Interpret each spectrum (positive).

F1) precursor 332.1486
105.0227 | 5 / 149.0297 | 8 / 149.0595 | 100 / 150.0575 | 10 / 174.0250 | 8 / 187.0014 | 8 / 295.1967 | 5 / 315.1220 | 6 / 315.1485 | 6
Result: Assigned ions: 315.1220 C18H19O5+, 149.0595 C9H9O2+. C18H22NO5+; most likely C18H18O5 as [M+NH4]+. No structure assigned. RT = 1.5 min.
Chance of each structure for C18H18O5 [M+NH4]+: Diethylene glycol dibenzoate, O=C(OCCOCCOC(=O)c1ccccc1)c1ccccc1 (26%); something else (74%)

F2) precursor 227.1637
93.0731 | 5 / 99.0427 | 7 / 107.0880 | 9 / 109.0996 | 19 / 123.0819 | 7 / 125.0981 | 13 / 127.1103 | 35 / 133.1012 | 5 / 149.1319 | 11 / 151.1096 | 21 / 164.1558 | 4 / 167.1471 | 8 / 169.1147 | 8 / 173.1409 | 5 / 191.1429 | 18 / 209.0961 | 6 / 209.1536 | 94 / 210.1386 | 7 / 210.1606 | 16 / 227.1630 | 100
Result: Fragment formulas: 209.1536 C13H21O2+, 127.1103 C8H15O+, 109.0996 C8H13+. Composition C13H23O3+; not identified further. RT = 3.0 min

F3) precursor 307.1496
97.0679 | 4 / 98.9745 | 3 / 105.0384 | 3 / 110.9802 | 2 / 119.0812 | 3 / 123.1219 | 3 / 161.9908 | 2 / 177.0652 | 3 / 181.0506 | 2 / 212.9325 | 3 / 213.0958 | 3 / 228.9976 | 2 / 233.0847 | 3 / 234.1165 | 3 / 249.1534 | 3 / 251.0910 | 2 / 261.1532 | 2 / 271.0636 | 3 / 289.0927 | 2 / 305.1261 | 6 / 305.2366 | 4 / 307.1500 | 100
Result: Unassigned. RT = 3.0 min

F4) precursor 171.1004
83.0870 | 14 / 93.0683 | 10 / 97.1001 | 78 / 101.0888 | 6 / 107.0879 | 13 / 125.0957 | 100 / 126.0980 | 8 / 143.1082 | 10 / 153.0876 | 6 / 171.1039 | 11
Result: Composition C9H15O3+; not identified further. RT = 3.1 min

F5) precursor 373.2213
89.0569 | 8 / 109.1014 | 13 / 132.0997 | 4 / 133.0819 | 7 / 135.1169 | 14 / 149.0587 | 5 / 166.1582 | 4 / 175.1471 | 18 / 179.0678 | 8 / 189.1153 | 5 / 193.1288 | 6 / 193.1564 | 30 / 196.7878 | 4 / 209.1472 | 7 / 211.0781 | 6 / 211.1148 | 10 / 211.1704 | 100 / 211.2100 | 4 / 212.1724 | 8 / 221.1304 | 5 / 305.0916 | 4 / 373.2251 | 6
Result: Fragments: 211.1704 C13H23O2+, 193.1564 C13H21O+, 175.1471 C13H19+, 149.0587 C9H9O2+, 135.1169 C10H15+, 109.1014 C8H13+. C19H33O7+; most likely C19H32O7 as [M+H]+. No structure assigned. RT = 3.1 min

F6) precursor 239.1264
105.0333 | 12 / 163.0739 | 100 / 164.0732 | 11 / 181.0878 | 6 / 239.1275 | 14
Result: Assigned ions: 181.0878 C10H13O3+, 163.0739 C10H11O2+, 105.0333 C7H5O+. C13H19O4+; most likely C13H18O4 as [M+H]+. No structure assigned. Class: Benzene and substituted derivatives. RT = 3.9 min.
Chance of each structure for C13H18O4 [M+H]+: 1-(2-hydroxypropoxy)propan-2-yl benzoate, CC(O)COCC(C)OC(=O)c1ccccc1 (30%); 3-(3-hydroxypropoxy)propyl benzoate, O=C(OCCCOCCCO)c1ccccc1 (12%); 2-(2-hydroxypropoxy)propyl benzoate, CC(O)COC(C)COC(=O)c1ccccc1 (6%); 1-(1-hydroxypropan-2-yloxy)propan-2-yl benzoate, CC(CO)OCC(C)OC(=O)c1ccccc1 (6%); 2-(1-hydroxypropan-2-yloxy)propyl benzoate, CC(CO)OC(C)COC(=O)c1ccccc1 (3%); something else (43%)

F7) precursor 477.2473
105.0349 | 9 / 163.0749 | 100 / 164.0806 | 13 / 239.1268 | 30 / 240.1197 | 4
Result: Composition C26H37O8+; not identified further. RT = 4.0 min.
Chance of each structure for C13H18O4 [2M+H]+: 1-(2-hydroxypropoxy)propan-2-yl benzoate, CC(O)COCC(C)OC(=O)c1ccccc1 (30%); 3-(3-hydroxypropoxy)propyl benzoate, O=C(OCCCOCCCO)c1ccccc1 (12%); 1-(1-hydroxypropan-2-yloxy)propan-2-yl benzoate, CC(CO)OCC(C)OC(=O)c1ccccc1 (8%); 2-(2-hydroxypropoxy)propyl benzoate, CC(O)COC(C)COC(=O)c1ccccc1 (7%); something else (43%)

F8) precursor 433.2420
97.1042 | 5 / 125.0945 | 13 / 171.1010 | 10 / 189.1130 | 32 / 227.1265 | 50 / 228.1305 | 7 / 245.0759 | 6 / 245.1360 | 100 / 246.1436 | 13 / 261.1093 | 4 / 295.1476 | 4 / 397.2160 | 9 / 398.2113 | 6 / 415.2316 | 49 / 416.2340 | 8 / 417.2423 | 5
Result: Fragment formulas: 245.1360 C12H21O5+, 227.1265 C12H19O4+. Ion formula probably C21H37O9+. RT = 4.3 min

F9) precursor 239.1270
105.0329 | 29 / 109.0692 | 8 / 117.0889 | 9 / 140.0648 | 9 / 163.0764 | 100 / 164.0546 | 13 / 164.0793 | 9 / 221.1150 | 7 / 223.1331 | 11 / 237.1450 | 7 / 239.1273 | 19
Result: Peaks explained: 221.1150 C13H17O3+, 163.0764 C10H11O2+, 105.0329 C7H5O+. C13H19O4+; most likely C13H18O4 as [M+H]+. No structure assigned. RT = 4.6 min.
Chance of each structure for C13H18O4 [M+H]+: 1-(2-hydroxypropoxy)propan-2-yl benzoate, CC(O)COCC(C)OC(=O)c1ccccc1 (30%); 3-(3-hydroxypropoxy)propyl benzoate, O=C(OCCCOCCCO)c1ccccc1 (12%); 2-(2-hydroxypropoxy)propyl benzoate, CC(O)COC(C)COC(=O)c1ccccc1 (6%); 1-(1-hydroxypropan-2-yloxy)propan-2-yl benzoate, CC(CO)OCC(C)OC(=O)c1ccccc1 (6%); 2-(1-hydroxypropan-2-yloxy)propyl benzoate, CC(CO)OC(C)COC(=O)c1ccccc1 (3%); something else (43%)

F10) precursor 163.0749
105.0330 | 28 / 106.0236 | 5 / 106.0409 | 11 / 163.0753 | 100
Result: C10H11O2+; most likely C10H10O2 as [M+H]+. No structure assigned. RT = 4.8 min.
Chance of each structure for C10H10O2 [M+H]+: Benzoylacetone, CC(=O)CC(=O)c1ccccc1 (30%); Allyl benzoate, C=CCOC(=O)c1ccccc1 (10%); 1-hexa-1,3,5-triynoxybutan-2-ol, C#CC#CC#COCC(O)CC (7%); something else (53%)

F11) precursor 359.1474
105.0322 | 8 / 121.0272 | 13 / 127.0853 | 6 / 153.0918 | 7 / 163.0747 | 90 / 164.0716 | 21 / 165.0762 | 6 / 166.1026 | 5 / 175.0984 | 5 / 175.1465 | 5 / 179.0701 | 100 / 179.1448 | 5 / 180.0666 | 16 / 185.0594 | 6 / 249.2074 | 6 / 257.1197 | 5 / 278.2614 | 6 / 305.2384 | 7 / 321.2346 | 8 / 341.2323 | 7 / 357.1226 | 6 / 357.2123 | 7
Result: Peaks explained: 179.0701 C10H11O3+, 163.0747 C10H11O2+, 121.0272 C7H5O2+. Composition C20H23O6+; not identified further. RT = 5.3 min

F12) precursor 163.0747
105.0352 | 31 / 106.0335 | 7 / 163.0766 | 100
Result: Composition C10H11O2+; not identified further. RT = 5.3 min.
Chance of each structure: Allyl benzoate, C=CCOC(=O)c1ccccc1 as [M+H]+ (11%); Benzoylacetone, CC(=O)CC(=O)c1ccccc1 as [M+H]+ (11%); 3-hydroxypropyl benzoate, O=C(OCCCO)c1ccccc1 as [M+H-H2O]+ (6%); something else (72%)

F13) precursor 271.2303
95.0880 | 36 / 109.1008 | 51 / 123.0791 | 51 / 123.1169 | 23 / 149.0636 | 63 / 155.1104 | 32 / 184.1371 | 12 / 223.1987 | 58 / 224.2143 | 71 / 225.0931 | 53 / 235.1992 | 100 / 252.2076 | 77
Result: No annotation. RT = 5.8 min

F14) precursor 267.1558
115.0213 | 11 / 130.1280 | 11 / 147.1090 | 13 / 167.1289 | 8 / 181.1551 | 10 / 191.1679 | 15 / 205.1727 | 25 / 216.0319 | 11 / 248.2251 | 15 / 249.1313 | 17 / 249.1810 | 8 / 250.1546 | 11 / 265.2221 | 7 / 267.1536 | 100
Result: No annotation. RT = 5.9 min

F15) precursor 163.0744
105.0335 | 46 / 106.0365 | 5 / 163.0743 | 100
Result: Composition C10H11O2+; not identified further. May be an in-source fragment. RT = 5.9 min

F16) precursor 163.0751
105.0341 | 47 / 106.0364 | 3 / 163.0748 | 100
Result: Composition C10H11O2+; not identified further. May be an in-source fragment. RT = 5.9 min

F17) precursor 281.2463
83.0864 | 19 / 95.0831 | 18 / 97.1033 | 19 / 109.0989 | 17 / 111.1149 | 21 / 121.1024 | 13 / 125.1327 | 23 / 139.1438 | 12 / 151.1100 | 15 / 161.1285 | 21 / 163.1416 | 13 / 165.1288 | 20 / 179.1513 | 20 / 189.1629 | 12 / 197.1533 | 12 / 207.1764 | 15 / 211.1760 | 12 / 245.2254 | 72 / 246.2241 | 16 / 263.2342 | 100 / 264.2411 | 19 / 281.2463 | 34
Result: Main product ions: 263.2342 C18H31O+, 245.2254 C18H29+, 125.1327 C9H17+. Composition C18H33O2+; not identified further. RT = 6.0 min

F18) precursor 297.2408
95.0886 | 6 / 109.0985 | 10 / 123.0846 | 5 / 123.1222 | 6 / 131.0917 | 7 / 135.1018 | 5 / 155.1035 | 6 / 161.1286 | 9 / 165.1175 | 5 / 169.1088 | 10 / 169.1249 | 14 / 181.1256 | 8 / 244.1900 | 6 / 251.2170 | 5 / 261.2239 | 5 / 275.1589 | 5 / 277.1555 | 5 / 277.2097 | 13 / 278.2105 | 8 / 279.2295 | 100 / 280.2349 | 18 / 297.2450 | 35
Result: Fragment formulas: 279.2295 C18H31O2+, 261.2239 C18H29O+, 135.1018 C6H15O3+. Composition C18H33O3+; not identified further. RT = 6.3 min

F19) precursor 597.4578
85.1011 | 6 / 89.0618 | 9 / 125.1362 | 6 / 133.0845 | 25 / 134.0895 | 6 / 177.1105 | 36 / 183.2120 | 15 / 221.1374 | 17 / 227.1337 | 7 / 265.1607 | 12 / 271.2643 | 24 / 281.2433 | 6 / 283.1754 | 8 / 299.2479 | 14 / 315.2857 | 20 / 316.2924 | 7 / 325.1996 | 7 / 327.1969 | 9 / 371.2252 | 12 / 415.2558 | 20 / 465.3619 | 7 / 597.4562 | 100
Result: Main product ions: 415.2558 C18H39O10+, 315.2857 C19H39O3+, 271.2643 C17H35O2+, 221.1374 C10H21O5+, 177.1105 C8H17O4+, 133.0845 C6H13O3+. C31H65O10+; most likely C31H64O10 as [M+H]+. No structure assigned. RT = 6.7 min.
Chance of each structure for C31H64O10 [M+H]+: CCCCCCCCCCCCCOCCOCCOCCOCCOCCOCCOCCOCCOCCO (16%); CC(C)CCCCCCCCCCOCCOCCOCCOCCOCCOCCOCCOCCOCCO (5%); something else (79%)

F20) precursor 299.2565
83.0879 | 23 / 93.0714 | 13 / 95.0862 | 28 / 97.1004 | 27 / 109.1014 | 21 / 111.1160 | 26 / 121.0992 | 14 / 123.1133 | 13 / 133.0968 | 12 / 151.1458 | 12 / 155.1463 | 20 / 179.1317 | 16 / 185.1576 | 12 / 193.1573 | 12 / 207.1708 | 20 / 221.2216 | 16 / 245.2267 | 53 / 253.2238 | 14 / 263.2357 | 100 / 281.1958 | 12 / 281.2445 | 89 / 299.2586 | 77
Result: Fragments: 281.2445 C18H33O2+, 263.2357 C18H31O+, 245.2267 C18H29+, 95.0862 C7H11+. Composition C18H35O3+; not identified further. RT = 6.7 min

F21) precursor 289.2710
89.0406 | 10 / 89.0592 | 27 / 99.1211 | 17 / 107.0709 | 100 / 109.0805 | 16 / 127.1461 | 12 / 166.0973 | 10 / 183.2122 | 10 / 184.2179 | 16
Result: C17H37O3+; most likely C17H36O3 as [M+H]+. No structure assigned. RT = 6.8 min.
Chance of each structure for C17H36O3 [M+H]+: 2-(2-tridecoxyethoxy)ethanol, CCCCCCCCCCCCCOCCOCCO (39%); 2-[2-(11-methyldodecoxy)ethoxy]ethanol, CC(C)CCCCCCCCCCOCCOCCO (4%); something else (57%)

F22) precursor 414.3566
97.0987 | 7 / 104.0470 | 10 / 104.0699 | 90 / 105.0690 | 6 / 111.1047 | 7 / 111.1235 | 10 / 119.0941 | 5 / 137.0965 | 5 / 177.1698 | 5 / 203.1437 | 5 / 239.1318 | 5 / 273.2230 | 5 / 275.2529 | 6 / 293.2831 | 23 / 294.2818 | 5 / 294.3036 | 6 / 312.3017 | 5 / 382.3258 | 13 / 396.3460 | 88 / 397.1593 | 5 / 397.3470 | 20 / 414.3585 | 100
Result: Fragment formulas: 396.3460 C24H46NO3+, 293.2831 C20H37O+, 104.0699 C4H10NO2+. Ion formula probably C24H48NO4+. RT = 7.4 min

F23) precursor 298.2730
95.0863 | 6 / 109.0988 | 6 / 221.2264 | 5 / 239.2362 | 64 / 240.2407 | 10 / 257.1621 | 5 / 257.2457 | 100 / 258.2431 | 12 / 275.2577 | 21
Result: Assigned ions: 258.2431 C15H32NO2+, 257.2457 C16H33O2+, 239.2362 C16H31O+, 95.0863 C7H11+. Composition C18H36NO2+; not identified further. RT = 7.6 min

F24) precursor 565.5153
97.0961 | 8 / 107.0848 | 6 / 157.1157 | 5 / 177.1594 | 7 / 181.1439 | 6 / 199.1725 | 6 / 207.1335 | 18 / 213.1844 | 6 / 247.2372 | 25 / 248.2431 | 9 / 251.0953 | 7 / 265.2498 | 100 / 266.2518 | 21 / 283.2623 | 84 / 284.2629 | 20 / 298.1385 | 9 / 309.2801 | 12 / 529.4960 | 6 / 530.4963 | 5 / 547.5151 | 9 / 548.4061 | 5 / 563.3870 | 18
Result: Fragments: 309.2801 C20H37O2+, 283.2623 C18H35O2+, 265.2498 C18H33O+. Composition C36H69O4+; not identified further. Class: Fatty Acyls. RT = 7.7 min

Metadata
Source given for the study: environmental samples
Acquired on: maXis
This injection: setting: temperate forest facility; method: reverse phase C18, positive ESI, maXis II; treatment: cadaver decomposition; material: soil swab near human cadaver
Project: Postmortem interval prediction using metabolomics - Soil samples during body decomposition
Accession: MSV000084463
